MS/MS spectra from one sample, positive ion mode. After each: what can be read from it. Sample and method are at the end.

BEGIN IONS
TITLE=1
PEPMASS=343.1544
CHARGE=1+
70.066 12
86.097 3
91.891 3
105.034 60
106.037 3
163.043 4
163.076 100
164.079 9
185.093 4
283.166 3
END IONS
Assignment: No annotation. RT 1.4 min.

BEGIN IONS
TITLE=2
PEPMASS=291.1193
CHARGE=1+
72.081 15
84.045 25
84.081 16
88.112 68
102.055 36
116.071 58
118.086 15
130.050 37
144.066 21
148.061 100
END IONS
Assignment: Likely formula C11H18N2O7 ([M+H]+, ion C11H19N2O7+). Confidence 0.83. RT 0.4 min.
Assigned peaks: 72.081 = C4H10N+ | 84.045 = C4H6NO+ | 84.081 = C5H10N+ | 88.112 = C5H14N+ | 102.055 = C4H8NO2+ | 116.071 = C5H10NO2+ | 118.086 = C5H12NO2+ | 130.050 = C5H8NO3+ | 144.066 = C6H10NO3+ | 148.061 = C5H10NO4+
Chance of each structure for C11H18N2O7 [M+H]+: CC(O)C(=O)NC(C)C(=O)NC(CCC(=O)O)C(=O)O (0.10) | other (0.90)

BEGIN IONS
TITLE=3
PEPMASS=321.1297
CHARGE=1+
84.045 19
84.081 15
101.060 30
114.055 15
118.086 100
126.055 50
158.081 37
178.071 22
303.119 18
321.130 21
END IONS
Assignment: Likely formula C12H20N2O8 ([M+H]+, ion C12H21N2O8+). Class: Carboxylic acids and derivatives. Confidence 0.89. RT 0.3 min.
Assigned peaks: 84.045 = C4H6NO+ | 84.081 = C5H10N+ | 101.060 = C5H9O2+ | 114.055 = C5H8NO2+ | 118.086 = C5H12NO2+ | 126.055 = C6H8NO2+ | 158.081 = C7H12NO3+ | 178.071 = C6H12NO5+ | 303.119 = C12H19N2O7+ | 321.130 = C12H21N2O8+ precursor
Chance of each structure for C12H20N2O8 [M+H]+: Mugineic acid, O=C(O)C(O)CCNC(C(=O)O)C(O)CN1CCC1C(=O)O (0.41) | 3-epi-3-hydroxy-2'-deoxymugineic acid, O=C(O)C(O)CCNC(CCN1CC(O)C1C(=O)O)C(=O)O (0.14) | other (0.45)

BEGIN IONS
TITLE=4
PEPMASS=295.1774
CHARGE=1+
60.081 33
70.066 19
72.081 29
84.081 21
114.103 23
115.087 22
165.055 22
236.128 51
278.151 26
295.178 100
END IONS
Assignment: Best ion formula, uncertain: C14H23N4O3+. Confidence 0.63. RT 0.7 min.
Assigned peaks: 60.081 = C3H10N+ | 70.066 = C4H8N+ | 72.081 = C4H10N+ | 84.081 = C5H10N+ | 114.103 = C5H12N3+ | 115.087 = C5H11N2O+ | 165.055 = C9H9O3+ | 236.128 = C13H18NO3+ | 278.151 = C14H20N3O3+ | 295.178 = C14H23N4O3+ precursor

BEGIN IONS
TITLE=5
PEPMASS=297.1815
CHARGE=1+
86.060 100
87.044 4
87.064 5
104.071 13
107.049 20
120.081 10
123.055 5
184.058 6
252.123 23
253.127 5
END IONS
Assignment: Best ion formula, uncertain: C15H25N2O4+. Another ion of the same compound would help confirm this. Confidence 0.86. RT 2.1 min.
Assigned peaks: 86.060 = C4H8NO+ | 87.044 = C4H7O2+ | 104.071 = C4H10NO2+ | 107.049 = C7H7O+ | 120.081 = C8H10N+ | 123.055 = C6H7N2O+ | 252.123 = C13H18NO4+

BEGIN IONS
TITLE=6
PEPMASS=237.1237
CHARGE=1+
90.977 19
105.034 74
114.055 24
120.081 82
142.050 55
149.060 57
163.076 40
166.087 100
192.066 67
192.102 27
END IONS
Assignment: Likely formula C12H16N2O3 ([M+H]+, ion C12H17N2O3+). Class: Carboxylic acids and derivatives. Confidence 0.73. RT 1.0 min.
Assigned peaks: 105.034 = C7H5O+ | 114.055 = C5H8NO2+ | 120.081 = C8H10N+ | 142.050 = C6H8NO3+ | 149.060 = C9H9O2+ | 163.076 = C10H11O2+ | 166.087 = C9H12NO2+ | 192.066 = C10H10NO3+ | 192.102 = C11H14NO2+
Chance of each structure for C12H16N2O3 [M+H]+: Ala-phe, CC(N)C(=O)NC(Cc1ccccc1)C(=O)O (0.10) | other (0.90)

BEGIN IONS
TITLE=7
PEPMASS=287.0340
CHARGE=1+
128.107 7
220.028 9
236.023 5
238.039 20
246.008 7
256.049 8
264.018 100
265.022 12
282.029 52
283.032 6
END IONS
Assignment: Unassigned. RT 1.8 min.

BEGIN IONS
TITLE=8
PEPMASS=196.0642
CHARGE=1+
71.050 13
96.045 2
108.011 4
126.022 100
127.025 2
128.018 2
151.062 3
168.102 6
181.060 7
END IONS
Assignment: Likely formula C6H13NO4S ([M+H]+, ion C6H14NO4S+). Confidence 0.97. RT 0.4 min.
Assigned peaks: 71.050 = C4H7O+ | 126.022 = C2H8NO3S+
Chance of each structure for C6H13NO4S [M+H]+: 2-(butanoylamino)ethanesulfonic acid, CCCC(=O)NCCS(=O)(=O)O (in silico) (0.14) | other (0.86)

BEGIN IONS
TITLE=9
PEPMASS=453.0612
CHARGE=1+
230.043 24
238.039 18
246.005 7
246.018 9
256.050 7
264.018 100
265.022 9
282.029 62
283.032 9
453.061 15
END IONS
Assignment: No confident match or formula. RT 1.8 min.

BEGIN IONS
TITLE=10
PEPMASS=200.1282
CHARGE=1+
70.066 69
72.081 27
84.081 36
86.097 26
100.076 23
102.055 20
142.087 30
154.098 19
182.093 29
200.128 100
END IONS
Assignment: Ion formula C10H18NO3+; adduct and structure open. Confidence 0.98. RT 0.3 min.
Assigned peaks: 70.066 = C4H8N+ | 72.081 = C4H10N+ | 84.081 = C5H10N+ | 86.097 = C5H12N+ | 100.076 = C5H10NO+ | 102.055 = C4H8NO2+ | 142.087 = C7H12NO2+ | 200.128 = C10H18NO3+ precursor

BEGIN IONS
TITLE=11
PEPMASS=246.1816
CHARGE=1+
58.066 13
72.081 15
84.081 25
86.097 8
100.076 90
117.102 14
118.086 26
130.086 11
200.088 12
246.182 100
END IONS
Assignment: Ion formula C11H24N3O3+; adduct and structure open. Class: Carboxylic acids and derivatives. Confidence 0.99. RT 0.2 min.
Assigned peaks: 58.066 = C3H8N+ | 72.081 = C4H10N+ | 84.081 = C5H10N+ | 86.097 = C5H12N+ | 100.076 = C5H10NO+ | 117.102 = C5H13N2O+ | 118.086 = C5H12NO2+ | 130.086 = C6H12NO2+ | 246.182 = C11H24N3O3+ precursor

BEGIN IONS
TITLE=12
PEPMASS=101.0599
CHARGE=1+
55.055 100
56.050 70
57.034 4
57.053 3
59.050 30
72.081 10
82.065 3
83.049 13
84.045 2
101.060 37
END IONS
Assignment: Likely formula C5H8O2 ([M+H]+, ion C5H9O2+). Confidence 0.98. RT 0.3 min.
Assigned peaks: 55.055 = C4H7+ | 59.050 = C3H7O+ | 83.049 = C5H7O+ | 101.060 = C5H9O2+ precursor
Chance of each structure for C5H8O2 [M+H]+: 5-valerolactone, O=C1CCCCO1 (0.25) | 4-pentenoic acid, C=CCCC(=O)O (0.05) | Gamma-Valerolactone, CC1CCC(=O)O1 (0.05) | Glutaraldehyde, O=CCCCC=O (0.03) | other (0.62)

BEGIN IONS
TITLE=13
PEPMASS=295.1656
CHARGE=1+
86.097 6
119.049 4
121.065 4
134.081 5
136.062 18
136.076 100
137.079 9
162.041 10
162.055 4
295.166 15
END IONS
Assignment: [M+H]+ of C15H22N2O4. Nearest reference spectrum H-Tyr-Ile-OH, CCC(C)C(NC(=O)C(N)Cc1ccc(O)cc1)C(=O)O; the fit is partial, so an isomer is as likely. Alternative with the same formula: H-Tyr-Leu-OH (CC(C)CC(NC(=O)C(N)Cc1ccc(O)cc1)C(=O)O). RT 2.0 min.
Assigned peaks: 86.097 = C5H12N+ | 119.049 = C8H7O+ | 121.065 = C8H9O+ | 136.076 = C8H10NO+ | 295.166 = C15H23N2O4+ precursor

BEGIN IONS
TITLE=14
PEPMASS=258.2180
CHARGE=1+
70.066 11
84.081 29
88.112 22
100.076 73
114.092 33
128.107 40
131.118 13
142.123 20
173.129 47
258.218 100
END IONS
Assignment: Best ion formula, uncertain: C13H28N3O2+. Confidence 0.78. RT 0.5 min.
Assigned peaks: 70.066 = C4H8N+ | 84.081 = C5H10N+ | 88.112 = C5H14N+ | 100.076 = C5H10NO+ | 114.092 = C6H12NO+ | 128.107 = C7H14NO+ | 131.118 = C6H15N2O+ | 142.123 = C8H16NO+ | 173.129 = C8H17N2O2+ | 258.218 = C13H28N3O2+ precursor

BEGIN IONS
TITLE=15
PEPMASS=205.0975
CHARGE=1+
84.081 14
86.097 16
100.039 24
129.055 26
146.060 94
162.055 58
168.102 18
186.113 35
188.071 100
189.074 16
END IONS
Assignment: Ion formula C11H13N2O2+; adduct and structure open. Confidence 1.00. RT 0.8 min.
Assigned peaks: 84.081 = C5H10N+ | 100.039 = C4H6NO2+ | 146.060 = C9H8NO+ | 162.055 = C9H8NO2+ | 188.071 = C11H10NO2+

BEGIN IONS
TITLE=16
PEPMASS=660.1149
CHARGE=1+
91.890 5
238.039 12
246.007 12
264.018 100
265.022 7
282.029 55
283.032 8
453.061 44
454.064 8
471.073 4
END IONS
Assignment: Unassigned. RT 1.8 min.

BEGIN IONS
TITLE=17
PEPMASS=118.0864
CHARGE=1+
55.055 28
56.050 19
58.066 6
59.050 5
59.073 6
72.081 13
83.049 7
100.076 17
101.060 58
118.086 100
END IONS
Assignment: Tentative: 5-aminopentanoate (C5H11NO2, [M+H]+), NCCCCC(=O)O, or a close isomer. The spectrum does not separate it from 3-Amino-2,2-dimethylpropanoic acid (CC(C)(CN)C(=O)O). (Organic acids and derivatives > Carboxylic acids and derivatives). RT 0.4 min.
Assigned peaks: 55.055 = C4H7+ | 56.050 = C3H6N+ | 58.066 = C3H8N+ | 59.050 = C3H7O+ | 72.081 = C4H10N+ | 83.049 = C5H7O+ | 100.076 = C5H10NO+ | 101.060 = C5H9O2+ | 118.086 = C5H12NO2+ precursor

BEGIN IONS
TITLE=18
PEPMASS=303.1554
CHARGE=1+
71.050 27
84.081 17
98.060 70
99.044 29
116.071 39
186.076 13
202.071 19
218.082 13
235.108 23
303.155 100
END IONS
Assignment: Best ion formula, uncertain: C13H23N2O6+. Confidence 0.64. RT 0.3 min.
Assigned peaks: 71.050 = C4H7O+ | 84.081 = C5H10N+ | 98.060 = C5H8NO+ | 99.044 = C5H7O2+ | 116.071 = C5H10NO2+ | 186.076 = C8H12NO4+ | 202.071 = C8H12NO5+ | 218.082 = C12H12NO3+ | 235.108 = C12H15N2O3+ | 303.155 = C13H23N2O6+ precursor
Chance of each structure for C13H22N2O6 [M+H]+: Mycosporine glutaminol, COC1=C(NC(CO)CCC(N)=O)CC(O)(CO)CC1=O (0.11) | other (0.89)

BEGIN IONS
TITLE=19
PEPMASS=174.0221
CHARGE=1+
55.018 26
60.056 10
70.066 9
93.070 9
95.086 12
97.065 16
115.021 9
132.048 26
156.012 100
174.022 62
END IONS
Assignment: Likely formula C6H7NO3S ([M+H]+, ion C6H8NO3S+). Confidence 0.90. RT 0.8 min.
Assigned peaks: 55.018 = C3H3O+ | 70.066 = C4H8N+ | 115.021 = C5H7OS+ | 156.012 = C6H6NO2S+ | 174.022 = C6H8NO3S+ precursor
Chance of each structure for C6H7NO3S [M+H]+: 2-(1-hydroxyethyl)-1,3-thiazole-4-carboxylic acid, CC(O)c1nc(C(=O)O)cs1 (0.17) | other (0.83)

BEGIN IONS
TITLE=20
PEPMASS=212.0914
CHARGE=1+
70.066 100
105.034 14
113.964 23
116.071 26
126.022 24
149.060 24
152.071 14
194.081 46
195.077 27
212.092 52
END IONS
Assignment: Ion formula C10H14NO4+; adduct and structure open. Confidence 0.99. RT 0.4 min.
Assigned peaks: 70.066 = C4H8N+ | 105.034 = C7H5O+ | 116.071 = C5H10NO2+ | 149.060 = C9H9O2+ | 152.071 = C8H10NO2+ | 194.081 = C10H12NO3+ | 212.092 = C10H14NO4+ precursor

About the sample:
Source: Mus musculus
Mass spectrometer: Q Exactive
Method: C18 positive mode DDA Q Exactive
Material: feces
Dataset: Maternal Infant Mouse Antibiotics
MassIVE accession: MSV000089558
